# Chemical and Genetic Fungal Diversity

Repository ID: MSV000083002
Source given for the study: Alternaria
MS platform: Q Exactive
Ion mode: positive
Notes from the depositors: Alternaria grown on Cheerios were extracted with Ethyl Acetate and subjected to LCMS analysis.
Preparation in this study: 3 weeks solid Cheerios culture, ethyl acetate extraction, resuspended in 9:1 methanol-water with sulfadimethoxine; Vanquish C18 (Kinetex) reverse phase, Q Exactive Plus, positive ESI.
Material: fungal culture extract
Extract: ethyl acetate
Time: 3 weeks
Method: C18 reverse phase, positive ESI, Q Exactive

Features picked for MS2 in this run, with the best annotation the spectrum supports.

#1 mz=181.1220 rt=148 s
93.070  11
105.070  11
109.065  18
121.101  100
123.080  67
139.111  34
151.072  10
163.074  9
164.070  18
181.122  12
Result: The ion is C11H17O2+. Confidence 1.00.
Fragment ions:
- m/z 181.122 C11H17O2+ (precursor)
- m/z 139.111 C9H15O+ loss of C2H2O
- m/z 123.080 C8H11O+ loss of C3H6O
- m/z 121.101 C9H13+ loss of C2H4O2
- m/z 109.065 C7H9O+ loss of C4H8O
- m/z 105.070 C8H9+ loss of C3H8O2
- m/z 93.070 C7H9+ loss of C4H8O2

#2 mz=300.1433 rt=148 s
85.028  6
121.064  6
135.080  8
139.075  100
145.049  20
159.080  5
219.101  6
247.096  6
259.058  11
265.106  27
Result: Ion C14H22NO6+, likely [M+NH4]+ of C14H18O6; structure open. Confidence 0.99.
Fragment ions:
- m/z 265.106 C14H17O5+ loss of H2O + NH3
- m/z 247.096 C14H15O4+ loss of 2 H2O + NH3
- m/z 219.101 C13H15O3+ loss of CH7NO3
- m/z 159.080 C11H11O+ loss of C3H11NO5
- m/z 145.049 C6H9O4+ loss of C8H13NO2
- m/z 139.075 C8H11O2+ loss of C6H11NO4
- m/z 135.080 C9H11O+ loss of C5H11NO5
- m/z 121.064 C8H9O+ loss of C6H13NO5
- m/z 85.028 C4H5O2+

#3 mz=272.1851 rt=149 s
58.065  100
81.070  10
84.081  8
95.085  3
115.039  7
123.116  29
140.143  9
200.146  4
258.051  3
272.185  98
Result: Ion C14H26NO4+, likely [M+H]+ of C14H25NO4; structure open. Class: Fatty Acyls. Confidence 0.95.
Candidates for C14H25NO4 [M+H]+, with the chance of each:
- COC(=O)CCC(=O)OC1CC(C)(C)NC(C)(C)C1 25%
- CC1(C)CC(OC(=O)CCCC(=O)O)CC(C)(C)N1 23%
- CC(CC(=O)OC1CC(C)(C)NC(C)(C)C1)C(=O)O 4%
- none of these 48%
Fragment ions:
- m/z 272.185 C14H26NO4+ (precursor)
- m/z 140.143 C9H18N+ loss of C5H8O4
- m/z 123.116 C9H15+ loss of C5H11NO4
- m/z 115.039 C5H7O3+ loss of C9H19NO
- m/z 84.081 C5H10N+ loss of C9H16O4
- m/z 81.070 C6H9+ loss of C8H17NO4
- m/z 58.065 C3H8N+

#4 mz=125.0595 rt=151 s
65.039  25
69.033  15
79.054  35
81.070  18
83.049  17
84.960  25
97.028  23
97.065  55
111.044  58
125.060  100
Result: The ion is C7H9O2+. Confidence 1.00.
Fragment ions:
- m/z 125.060 C7H9O2+ (precursor)
- m/z 111.044 C6H7O2+ loss of CH2
- m/z 97.065 C6H9O+ loss of CO
- m/z 97.028 C5H5O2+ loss of C2H4
- m/z 83.049 C5H7O+ loss of C2H2O
- m/z 81.070 C6H9+ loss of CO2
- m/z 79.054 C6H7+ loss of CH2O2
- m/z 69.033 C4H5O+ loss of C3H4O
- m/z 65.039 C5H5+ loss of C2H4O2

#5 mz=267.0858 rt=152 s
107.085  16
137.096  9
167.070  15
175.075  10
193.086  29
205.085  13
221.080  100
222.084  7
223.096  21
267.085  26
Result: The ion is C13H15O6+. Confidence 1.00.
Fragment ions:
- m/z 267.085 C13H15O6+ (precursor)
- m/z 223.096 C12H15O4+ loss of CO2
- m/z 221.080 C12H13O4+ loss of CH2O2
- m/z 205.085 C12H13O3+ loss of CH2O3
- m/z 193.086 C11H13O3+ loss of C2H2O3
- m/z 175.075 C11H11O2+ loss of C2H4O4
- m/z 167.070 C9H11O3+ loss of C4H4O3
- m/z 137.096 C9H13O+ loss of C4H2O5
- m/z 107.085 C8H11+ loss of C5H4O6

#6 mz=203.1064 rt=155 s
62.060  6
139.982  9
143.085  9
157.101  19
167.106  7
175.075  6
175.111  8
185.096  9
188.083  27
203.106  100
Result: The ion is C13H15O2+. Confidence 0.99.
Fragment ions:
- m/z 203.106 C13H15O2+ (precursor)
- m/z 188.083 C12H12O2+•
- m/z 185.096 C13H13O+ loss of H2O
- m/z 175.111 C12H15O+ loss of CO
- m/z 175.075 C11H11O2+ loss of C2H4
- m/z 157.101 C12H13+ loss of CH2O2
- m/z 143.085 C11H11+ loss of C2H4O2

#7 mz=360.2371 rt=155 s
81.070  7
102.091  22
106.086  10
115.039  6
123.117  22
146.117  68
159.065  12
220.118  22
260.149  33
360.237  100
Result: Ion C18H34NO6+, likely [M+H]+ of C18H33NO6; structure open. Class: Fatty Acyls. Confidence 0.98.
Candidates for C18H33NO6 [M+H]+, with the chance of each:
- COC(=O)CCC(=O)OCCOCCN1C(C)(C)CC(O)CC1(C)C (in silico) 13%
- COC(=O)CCC(=O)OC1CC(C)(C)N(OCC(C)(C)O)C(C)(C)C1 7%
- none of these 80%
Fragment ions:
- m/z 360.237 C18H34NO6+ (precursor)
- m/z 260.149 C12H22NO5+ loss of C6H12O
- m/z 220.118 C9H18NO5+ loss of C9H16O
- m/z 159.065 C7H11O4+
- m/z 146.117 C7H16NO2+
- m/z 123.117 C9H15+
- m/z 115.039 C5H7O3+
- m/z 106.086 C4H12NO2+
- m/z 102.091 C5H12NO+
- m/z 81.070 C6H9+

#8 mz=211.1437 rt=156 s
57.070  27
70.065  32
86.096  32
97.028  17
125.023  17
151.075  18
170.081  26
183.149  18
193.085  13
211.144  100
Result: Ion C11H19N2O2+, likely [M+H]+ of C11H18N2O2; structure open. Confidence 0.92.
Candidates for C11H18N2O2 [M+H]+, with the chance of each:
- Cyclo(proline-leucine), CC(C)CC1NC(=O)C2CCCN2C1=O 28%
- CC(C)CC1C(=O)NC2CCCN2C1=O 4%
- none of these 68%
Fragment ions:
- m/z 211.144 C11H19N2O2+ (precursor)
- m/z 183.149 C10H19N2O+ loss of CO
- m/z 151.075 C9H11O2+ loss of C2H8N2
- m/z 97.028 C5H5O2+ loss of C6H14N2
- m/z 86.096 C5H12N+ loss of C6H7NO2
- m/z 70.065 C4H8N+ loss of C7H11NO2
- m/z 57.070 C4H9+ loss of C7H10N2O2

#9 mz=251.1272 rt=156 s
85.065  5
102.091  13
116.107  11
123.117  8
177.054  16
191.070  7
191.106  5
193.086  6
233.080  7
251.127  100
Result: Ion C14H19O4+, likely [M+H]+ of C14H18O4; structure open. Confidence 0.94.
Fragment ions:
- m/z 251.127 C14H19O4+ (precursor)
- m/z 193.086 C11H13O3+ loss of C3H6O
- m/z 191.106 C12H15O2+ loss of C2H4O2
- m/z 191.070 C11H11O3+ loss of C3H8O
- m/z 177.054 C10H9O3+ loss of C4H10O
- m/z 123.117 C9H15+ loss of C5H4O4
- m/z 85.065 C5H9O+ loss of C9H10O3

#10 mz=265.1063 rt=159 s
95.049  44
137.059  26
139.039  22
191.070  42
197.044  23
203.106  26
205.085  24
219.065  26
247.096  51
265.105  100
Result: The ion is C14H17O5+. Confidence 1.00.
Fragment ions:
- m/z 265.105 C14H17O5+ (precursor)
- m/z 247.096 C14H15O4+ loss of H2O
- m/z 219.065 C12H11O4+ loss of C2H6O
- m/z 205.085 C12H13O3+ loss of C2H4O2
- m/z 203.106 C13H15O2+ loss of CH2O3
- m/z 197.044 C9H9O5+ loss of C5H8
- m/z 191.070 C11H11O3+ loss of C3H6O2
- m/z 139.039 C7H7O3+ loss of C7H10O2
- m/z 137.059 C8H9O2+ loss of C6H8O3
- m/z 95.049 C6H7O+ loss of C8H10O4

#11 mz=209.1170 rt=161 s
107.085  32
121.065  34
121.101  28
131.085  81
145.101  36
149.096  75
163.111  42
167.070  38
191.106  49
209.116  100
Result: The ion is best explained as C12H17O3+.
Fragment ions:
- m/z 209.116 C12H17O3+ (precursor)
- m/z 191.106 C12H15O2+ loss of H2O
- m/z 167.070 C9H11O3+ loss of C3H6
- m/z 163.111 C11H15O+ loss of CH2O2
- m/z 149.096 C10H13O+ loss of C2H4O2
- m/z 145.101 C11H13+ loss of CH2O2 + H2O
- m/z 131.085 C10H11+ loss of C2H6O3
- m/z 121.101 C9H13+ loss of C3H4O3
- m/z 121.065 C8H9O+ loss of C4H8O2
- m/z 107.085 C8H11+ loss of C4H6O3

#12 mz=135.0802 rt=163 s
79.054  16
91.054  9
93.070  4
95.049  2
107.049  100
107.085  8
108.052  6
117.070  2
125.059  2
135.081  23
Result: The ion is C9H11O+. Confidence 1.00.
Fragment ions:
- m/z 135.081 C9H11O+ (precursor)
- m/z 107.085 C8H11+ loss of CO
- m/z 107.049 C7H7O+ loss of C2H4
- m/z 93.070 C7H9+ loss of C2H2O
- m/z 91.054 C7H7+ loss of C2H4O
- m/z 79.054 C6H7+ loss of C3H4O
